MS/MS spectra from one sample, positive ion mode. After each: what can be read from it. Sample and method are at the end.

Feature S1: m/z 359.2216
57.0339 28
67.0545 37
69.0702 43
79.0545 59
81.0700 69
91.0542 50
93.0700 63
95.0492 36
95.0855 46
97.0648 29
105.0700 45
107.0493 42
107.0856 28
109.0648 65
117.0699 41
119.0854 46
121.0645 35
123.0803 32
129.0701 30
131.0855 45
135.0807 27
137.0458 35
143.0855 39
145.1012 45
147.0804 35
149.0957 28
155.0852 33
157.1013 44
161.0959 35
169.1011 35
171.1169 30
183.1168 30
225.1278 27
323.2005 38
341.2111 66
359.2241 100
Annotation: Tentative: Canrenoic acid (C22H30O4, [M+H]+), CC12CCC(=O)C=C1C=CC1C2CCC2(C)C1CCC2(O)CCC(=O)O, or a close isomer. Belongs to Steroids and steroid derivatives. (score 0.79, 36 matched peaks). It comes off at 3.6 min.
Fragment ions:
- 67.0545: C5H7+
- 79.0545: C6H7+
- 81.0700: C6H9+
- 91.0542: C7H7+
- 93.0700: C7H9+
- 95.0492: C6H7O+
- 95.0855: C7H11+
- 97.0648: C6H9O+
- 105.0700: C8H9+
- 107.0493: C7H7O+
- 107.0856: C8H11+
- 109.0648: C7H9O+
- 117.0699: C9H9+
- 119.0854: C9H11+
- 121.0645: C8H9O+
- 123.0803: C8H11O+
- 129.0701: C10H9+
- 143.0855: C11H11+
- 147.0804: C10H11O+
- 149.0957: C10H13O+
- 155.0852: C12H11+
- 157.1013: C12H13+
- 161.0959: C11H13O+
- 169.1011: C13H13+
- 171.1169: C13H15+
- 183.1168: C14H15+
- 359.2241: precursor

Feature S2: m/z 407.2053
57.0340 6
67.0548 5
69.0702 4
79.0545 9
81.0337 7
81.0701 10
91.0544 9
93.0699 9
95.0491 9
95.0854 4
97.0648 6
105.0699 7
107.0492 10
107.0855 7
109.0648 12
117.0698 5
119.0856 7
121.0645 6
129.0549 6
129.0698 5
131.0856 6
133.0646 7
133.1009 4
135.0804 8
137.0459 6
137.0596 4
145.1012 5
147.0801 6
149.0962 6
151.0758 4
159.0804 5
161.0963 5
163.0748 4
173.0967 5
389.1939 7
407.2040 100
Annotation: Formula C22H30O7 ([M+H]+), rings plus double bonds: 8. No structure assigned. It comes off at 3.6 min.
Fragment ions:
- 57.0340: C3H5O+
- 67.0548: C5H7+
- 69.0702: C5H9+
- 79.0545: C6H7+
- 81.0337: C5H5O+
- 81.0701: C6H9+
- 91.0544: C7H7+
- 93.0699: C7H9+
- 95.0491: C6H7O+
- 95.0854: C7H11+
- 97.0648: C6H9O+
- 105.0699: C8H9+
- 107.0492: C7H7O+
- 107.0855: C8H11+
- 109.0648: C7H9O+
- 117.0698: C9H9+
- 119.0856: C9H11+
- 121.0645: C8H9O+
- 129.0549: C6H9O3+
- 129.0698: C10H9+
- 133.0646: C9H9O+
- 137.0596: C8H9O2+
- 147.0801: C10H11O+
- 149.0962: C10H13O+
- 151.0758: C9H11O2+
- 159.0804: C11H11O+
- 161.0963: C11H13O+
- 163.0748: C10H11O2+
- 173.0967: C12H13O+
- 407.2040: precursor

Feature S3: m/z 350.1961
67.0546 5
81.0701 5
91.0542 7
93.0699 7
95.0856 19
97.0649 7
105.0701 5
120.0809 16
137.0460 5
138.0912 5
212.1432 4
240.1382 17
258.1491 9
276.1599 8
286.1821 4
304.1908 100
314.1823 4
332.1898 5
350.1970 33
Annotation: C19H28NO5+; most likely C19H27NO5 as [M+H]+. No structure assigned. It comes off at 3.6 min.
Fragment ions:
- 67.0546: C5H7+
- 81.0701: C6H9+
- 91.0542: C7H7+
- 93.0699: C7H9+
- 95.0856: C7H11+
- 97.0649: C6H9O+
- 105.0701: C8H9+
- 120.0809: C8H10N+
- 138.0912: C8H12NO+
- 212.1432: C15H18N+
- 240.1382: C16H18NO+
- 258.1491: C16H20NO2+ (loss of C3H8O3)
- 276.1599: C16H22NO3+ (loss of C3H6O2)
- 304.1908: C18H26NO3+ (loss of CH2O2)
- 350.1970: precursor

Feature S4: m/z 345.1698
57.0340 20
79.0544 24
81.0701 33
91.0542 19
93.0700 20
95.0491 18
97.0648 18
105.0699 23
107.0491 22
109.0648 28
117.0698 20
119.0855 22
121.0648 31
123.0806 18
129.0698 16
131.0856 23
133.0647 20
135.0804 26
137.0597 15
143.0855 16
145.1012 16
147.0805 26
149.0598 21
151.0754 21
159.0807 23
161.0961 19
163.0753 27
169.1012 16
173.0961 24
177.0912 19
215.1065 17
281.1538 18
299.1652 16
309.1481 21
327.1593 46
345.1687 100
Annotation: The ion is C20H25O5+. It comes off at 3.7 min.
Fragment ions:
- 57.0340: C3H5O+
- 79.0544: C6H7+
- 81.0701: C6H9+
- 91.0542: C7H7+
- 93.0700: C7H9+
- 95.0491: C6H7O+
- 97.0648: C6H9O+
- 105.0699: C8H9+
- 107.0491: C7H7O+
- 109.0648: C7H9O+
- 117.0698: C9H9+
- 119.0855: C9H11+
- 121.0648: C8H9O+
- 123.0806: C8H11O+
- 129.0698: C10H9+
- 133.0647: C9H9O+
- 137.0597: C8H9O2+
- 143.0855: C11H11+
- 147.0805: C10H11O+
- 149.0598: C9H9O2+
- 151.0754: C9H11O2+
- 159.0807: C11H11O+
- 161.0961: C11H13O+
- 163.0753: C10H11O2+
- 169.1012: C13H13+
- 173.0961: C12H13O+
- 177.0912: C11H13O2+
- 215.1065: C14H15O2+
- 281.1538: C19H21O2+ (loss of CH2O2 + H2O)
- 309.1481: C20H21O3+ (loss of 2 H2O)
- 327.1593: C20H23O4+ (loss of H2O)
- 345.1687: precursor

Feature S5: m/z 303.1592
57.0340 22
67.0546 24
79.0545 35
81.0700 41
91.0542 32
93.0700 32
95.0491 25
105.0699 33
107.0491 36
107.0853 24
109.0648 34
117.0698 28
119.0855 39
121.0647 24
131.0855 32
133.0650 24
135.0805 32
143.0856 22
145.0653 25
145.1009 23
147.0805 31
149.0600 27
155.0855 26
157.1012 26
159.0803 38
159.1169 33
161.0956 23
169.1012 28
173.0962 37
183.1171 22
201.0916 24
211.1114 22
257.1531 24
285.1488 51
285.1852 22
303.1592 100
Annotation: The ion is C18H23O4+. It comes off at 3.7 min.
Fragment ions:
- 57.0340: C3H5O+
- 67.0546: C5H7+
- 79.0545: C6H7+
- 81.0700: C6H9+
- 91.0542: C7H7+
- 93.0700: C7H9+
- 95.0491: C6H7O+
- 105.0699: C8H9+
- 107.0491: C7H7O+
- 107.0853: C8H11+
- 109.0648: C7H9O+
- 117.0698: C9H9+
- 119.0855: C9H11+
- 121.0647: C8H9O+
- 133.0650: C9H9O+
- 143.0856: C11H11+
- 145.0653: C10H9O+
- 147.0805: C10H11O+
- 149.0600: C9H9O2+
- 155.0855: C12H11+
- 157.1012: C12H13+
- 159.0803: C11H11O+
- 159.1169: C12H15+
- 161.0956: C11H13O+
- 169.1012: C13H13+
- 173.0962: C12H13O+
- 183.1171: C14H15+
- 201.0916: C13H13O2+
- 211.1114: C15H15O+ (loss of C3H8O3)
- 257.1531: C17H21O2+ (loss of CH2O2)
- 285.1488: C18H21O3+ (loss of H2O)
- 303.1592: precursor

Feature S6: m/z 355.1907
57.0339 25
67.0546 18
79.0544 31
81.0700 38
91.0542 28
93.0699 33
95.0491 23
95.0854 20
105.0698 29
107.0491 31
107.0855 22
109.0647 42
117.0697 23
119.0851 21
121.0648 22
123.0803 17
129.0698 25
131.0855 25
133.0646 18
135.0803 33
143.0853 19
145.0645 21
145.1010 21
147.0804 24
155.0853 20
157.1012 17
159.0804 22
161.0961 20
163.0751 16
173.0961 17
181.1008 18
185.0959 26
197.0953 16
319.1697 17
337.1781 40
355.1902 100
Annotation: The ion is C22H27O4+. It comes off at 3.7 min.
Fragment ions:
- 57.0339: C3H5O+
- 67.0546: C5H7+
- 79.0544: C6H7+
- 81.0700: C6H9+
- 91.0542: C7H7+
- 93.0699: C7H9+
- 95.0491: C6H7O+
- 95.0854: C7H11+
- 105.0698: C8H9+
- 107.0491: C7H7O+
- 107.0855: C8H11+
- 109.0647: C7H9O+
- 117.0697: C9H9+
- 119.0851: C9H11+
- 121.0648: C8H9O+
- 123.0803: C8H11O+
- 129.0698: C10H9+
- 133.0646: C9H9O+
- 143.0853: C11H11+
- 145.0645: C10H9O+
- 147.0804: C10H11O+
- 155.0853: C12H11+
- 157.1012: C12H13+
- 159.0804: C11H11O+
- 161.0961: C11H13O+
- 163.0751: C10H11O2+
- 173.0961: C12H13O+
- 181.1008: C14H13+
- 185.0959: C13H13O+
- 197.0953: C14H13O+
- 319.1697: C22H23O2+ (loss of 2 H2O)
- 355.1902: precursor

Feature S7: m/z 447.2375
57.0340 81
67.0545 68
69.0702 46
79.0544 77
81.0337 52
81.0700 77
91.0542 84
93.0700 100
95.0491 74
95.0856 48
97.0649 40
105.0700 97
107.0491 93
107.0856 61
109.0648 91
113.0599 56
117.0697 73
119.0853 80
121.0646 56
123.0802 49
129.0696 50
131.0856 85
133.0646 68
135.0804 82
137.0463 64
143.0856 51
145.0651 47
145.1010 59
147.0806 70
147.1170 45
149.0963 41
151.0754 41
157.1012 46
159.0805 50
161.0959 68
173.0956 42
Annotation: The ion is C25H35O7+. It comes off at 3.8 min.
Fragment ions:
- 57.0340: C3H5O+
- 67.0545: C5H7+
- 69.0702: C5H9+
- 79.0544: C6H7+
- 81.0337: C5H5O+
- 81.0700: C6H9+
- 91.0542: C7H7+
- 93.0700: C7H9+
- 95.0491: C6H7O+
- 95.0856: C7H11+
- 97.0649: C6H9O+
- 105.0700: C8H9+
- 107.0491: C7H7O+
- 107.0856: C8H11+
- 109.0648: C7H9O+
- 113.0599: C6H9O2+
- 117.0697: C9H9+
- 119.0853: C9H11+
- 121.0646: C8H9O+
- 123.0802: C8H11O+
- 129.0696: C10H9+
- 133.0646: C9H9O+
- 143.0856: C11H11+
- 145.0651: C10H9O+
- 147.0806: C10H11O+
- 147.1170: C11H15+
- 149.0963: C10H13O+
- 151.0754: C9H11O2+
- 157.1012: C12H13+
- 159.0805: C11H11O+
- 161.0959: C11H13O+
- 173.0956: C12H13O+
Possible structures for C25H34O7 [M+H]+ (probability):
- 0.06 CCC(=O)C=CC=CC(OC(C)=O)C(C=CC=CCC=CCCCC(=O)OC)OC(C)=O
- 0.04 Atranone B, COC1=C(C(C)C)C2CC=C(C)C3OC(C)(O)C4C(=O)OC(=C(C)CCC2(C)OC1=O)C34
- 0.90 other

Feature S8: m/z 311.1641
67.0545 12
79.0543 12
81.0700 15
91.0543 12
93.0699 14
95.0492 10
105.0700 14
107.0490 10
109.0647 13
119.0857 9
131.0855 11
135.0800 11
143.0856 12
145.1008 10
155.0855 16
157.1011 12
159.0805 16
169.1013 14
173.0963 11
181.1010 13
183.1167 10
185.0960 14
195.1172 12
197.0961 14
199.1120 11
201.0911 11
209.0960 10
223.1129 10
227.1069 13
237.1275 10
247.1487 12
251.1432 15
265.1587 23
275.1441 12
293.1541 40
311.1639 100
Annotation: The ion is C20H23O3+. It comes off at 3.8 min.
Fragment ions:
- 67.0545: C5H7+
- 79.0543: C6H7+
- 81.0700: C6H9+
- 91.0543: C7H7+
- 93.0699: C7H9+
- 95.0492: C6H7O+
- 105.0700: C8H9+
- 107.0490: C7H7O+
- 109.0647: C7H9O+
- 119.0857: C9H11+
- 143.0856: C11H11+
- 155.0855: C12H11+
- 157.1011: C12H13+
- 159.0805: C11H11O+
- 169.1013: C13H13+
- 173.0963: C12H13O+
- 181.1010: C14H13+
- 183.1167: C14H15+
- 185.0960: C13H13O+
- 195.1172: C15H15+
- 197.0961: C14H13O+
- 199.1120: C14H15O+
- 201.0911: C13H13O2+
- 209.0960: C15H13O+
- 227.1069: C15H15O2+ (loss of C5H8O)
- 237.1275: C17H17O+ (loss of C3H6O2)
- 247.1487: C19H19+ (loss of CH2O2 + H2O)
- 251.1432: C18H19O+ (loss of C2H4O2)
- 265.1587: C19H21O+ (loss of CH2O2)
- 293.1541: C20H21O2+ (loss of H2O)
- 311.1639: precursor

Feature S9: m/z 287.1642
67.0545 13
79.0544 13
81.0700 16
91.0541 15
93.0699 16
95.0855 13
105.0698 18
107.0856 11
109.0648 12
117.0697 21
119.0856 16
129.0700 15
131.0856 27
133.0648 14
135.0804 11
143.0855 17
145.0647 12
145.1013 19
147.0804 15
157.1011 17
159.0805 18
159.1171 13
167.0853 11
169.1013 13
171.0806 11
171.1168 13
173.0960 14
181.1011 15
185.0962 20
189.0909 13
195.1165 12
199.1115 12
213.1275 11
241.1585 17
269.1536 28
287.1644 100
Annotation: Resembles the [M+H-H2O]+ spectrum of prostaglandin J2 (CCCCCC(O)C=CC1=C(C=CCCCCC(=O)O)CCC1=O, m/z 317.2111); the precursor differs by -C2H6. Ion formula C18H23O3+. The scaffold is a hypothesis. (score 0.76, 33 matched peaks). It comes off at 3.8 min.
Fragment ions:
- 67.0545: C5H7+
- 79.0544: C6H7+
- 81.0700: C6H9+
- 91.0541: C7H7+
- 93.0699: C7H9+
- 95.0855: C7H11+
- 105.0698: C8H9+
- 117.0697: C9H9+
- 119.0856: C9H11+
- 129.0700: C10H9+
- 133.0648: C9H9O+
- 143.0855: C11H11+
- 145.0647: C10H9O+
- 147.0804: C10H11O+
- 157.1011: C12H13+
- 159.0805: C11H11O+
- 167.0853: C13H11+
- 169.1013: C13H13+
- 171.0806: C12H11O+
- 171.1168: C13H15+
- 173.0960: C12H13O+
- 185.0962: C13H13O+
- 241.1585: C17H21O+ (loss of CH2O2)
- 269.1536: C18H21O2+ (loss of H2O)
- 287.1644: precursor

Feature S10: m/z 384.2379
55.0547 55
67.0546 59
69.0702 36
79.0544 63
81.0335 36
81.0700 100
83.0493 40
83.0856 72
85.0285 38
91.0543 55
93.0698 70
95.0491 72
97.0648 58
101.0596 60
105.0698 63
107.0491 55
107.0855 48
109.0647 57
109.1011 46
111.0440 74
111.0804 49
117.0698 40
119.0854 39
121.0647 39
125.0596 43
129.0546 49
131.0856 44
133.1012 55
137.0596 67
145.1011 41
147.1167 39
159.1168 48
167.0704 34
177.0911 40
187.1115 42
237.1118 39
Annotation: The ion is C20H34NO6+. It comes off at 3.9 min.
Fragment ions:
- 55.0547: C4H7+
- 67.0546: C5H7+
- 69.0702: C5H9+
- 79.0544: C6H7+
- 81.0335: C5H5O+
- 81.0700: C6H9+
- 83.0493: C5H7O+
- 83.0856: C6H11+
- 85.0285: C4H5O2+
- 91.0543: C7H7+
- 93.0698: C7H9+
- 95.0491: C6H7O+
- 97.0648: C6H9O+
- 101.0596: C5H9O2+
- 105.0698: C8H9+
- 107.0491: C7H7O+
- 107.0855: C8H11+
- 109.0647: C7H9O+
- 109.1011: C8H13+
- 111.0440: C6H7O2+
- 111.0804: C7H11O+
- 117.0698: C9H9+
- 119.0854: C9H11+
- 121.0647: C8H9O+
- 125.0596: C7H9O2+
- 129.0546: C6H9O3+
- 137.0596: C8H9O2+
- 147.1167: C11H15+
- 159.1168: C12H15+
- 167.0704: C9H11O3+
- 177.0911: C11H13O2+
- 187.1115: C13H15O+
- 237.1118: C13H17O4+

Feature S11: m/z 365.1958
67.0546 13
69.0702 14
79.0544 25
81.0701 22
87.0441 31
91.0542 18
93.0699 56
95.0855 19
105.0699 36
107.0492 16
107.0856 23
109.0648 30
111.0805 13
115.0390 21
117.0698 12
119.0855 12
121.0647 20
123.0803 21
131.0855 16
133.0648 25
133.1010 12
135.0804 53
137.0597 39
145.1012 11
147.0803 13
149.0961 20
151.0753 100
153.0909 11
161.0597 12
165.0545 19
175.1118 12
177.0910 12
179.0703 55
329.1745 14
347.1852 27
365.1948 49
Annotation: The ion is C20H29O6+. It comes off at 3.9 min.
Fragment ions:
- 67.0546: C5H7+
- 69.0702: C5H9+
- 79.0544: C6H7+
- 81.0701: C6H9+
- 87.0441: C4H7O2+
- 91.0542: C7H7+
- 93.0699: C7H9+
- 95.0855: C7H11+
- 105.0699: C8H9+
- 107.0492: C7H7O+
- 107.0856: C8H11+
- 109.0648: C7H9O+
- 111.0805: C7H11O+
- 115.0390: C5H7O3+
- 117.0698: C9H9+
- 119.0855: C9H11+
- 121.0647: C8H9O+
- 123.0803: C8H11O+
- 133.0648: C9H9O+
- 137.0597: C8H9O2+
- 147.0803: C10H11O+
- 149.0961: C10H13O+
- 151.0753: C9H11O2+
- 153.0909: C9H13O2+
- 161.0597: C10H9O2+
- 165.0545: C9H9O3+
- 175.1118: C12H15O+
- 177.0910: C11H13O2+
- 179.0703: C10H11O3+
- 329.1745: C20H25O4+ (loss of 2 H2O)
- 347.1852: C20H27O5+ (loss of H2O)
- 365.1948: precursor

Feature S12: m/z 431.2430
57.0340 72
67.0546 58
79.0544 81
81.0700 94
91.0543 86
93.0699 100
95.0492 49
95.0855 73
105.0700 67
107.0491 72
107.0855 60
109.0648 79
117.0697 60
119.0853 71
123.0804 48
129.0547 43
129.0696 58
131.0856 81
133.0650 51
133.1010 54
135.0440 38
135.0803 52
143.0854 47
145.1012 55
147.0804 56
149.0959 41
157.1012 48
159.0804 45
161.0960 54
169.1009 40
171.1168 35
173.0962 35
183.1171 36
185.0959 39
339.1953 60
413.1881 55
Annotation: Formula C25H34O6 ([M+H]+), rings plus double bonds: 9. No structure assigned. It comes off at 3.9 min.
Fragment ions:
- 57.0340: C3H5O+
- 67.0546: C5H7+
- 79.0544: C6H7+
- 81.0700: C6H9+
- 91.0543: C7H7+
- 93.0699: C7H9+
- 95.0492: C6H7O+
- 95.0855: C7H11+
- 105.0700: C8H9+
- 107.0491: C7H7O+
- 107.0855: C8H11+
- 109.0648: C7H9O+
- 117.0697: C9H9+
- 119.0853: C9H11+
- 123.0804: C8H11O+
- 129.0547: C6H9O3+
- 129.0696: C10H9+
- 133.0650: C9H9O+
- 135.0440: C8H7O2+
- 143.0854: C11H11+
- 147.0804: C10H11O+
- 149.0959: C10H13O+
- 157.1012: C12H13+
- 159.0804: C11H11O+
- 161.0960: C11H13O+
- 169.1009: C13H13+
- 171.1168: C13H15+
- 173.0962: C12H13O+
- 183.1171: C14H15+
- 185.0959: C13H13O+
- 339.1953: C22H27O3+ (loss of C3H8O3)

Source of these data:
Source given for the study: environmental samples
MS platform: Q Exactive
Preparation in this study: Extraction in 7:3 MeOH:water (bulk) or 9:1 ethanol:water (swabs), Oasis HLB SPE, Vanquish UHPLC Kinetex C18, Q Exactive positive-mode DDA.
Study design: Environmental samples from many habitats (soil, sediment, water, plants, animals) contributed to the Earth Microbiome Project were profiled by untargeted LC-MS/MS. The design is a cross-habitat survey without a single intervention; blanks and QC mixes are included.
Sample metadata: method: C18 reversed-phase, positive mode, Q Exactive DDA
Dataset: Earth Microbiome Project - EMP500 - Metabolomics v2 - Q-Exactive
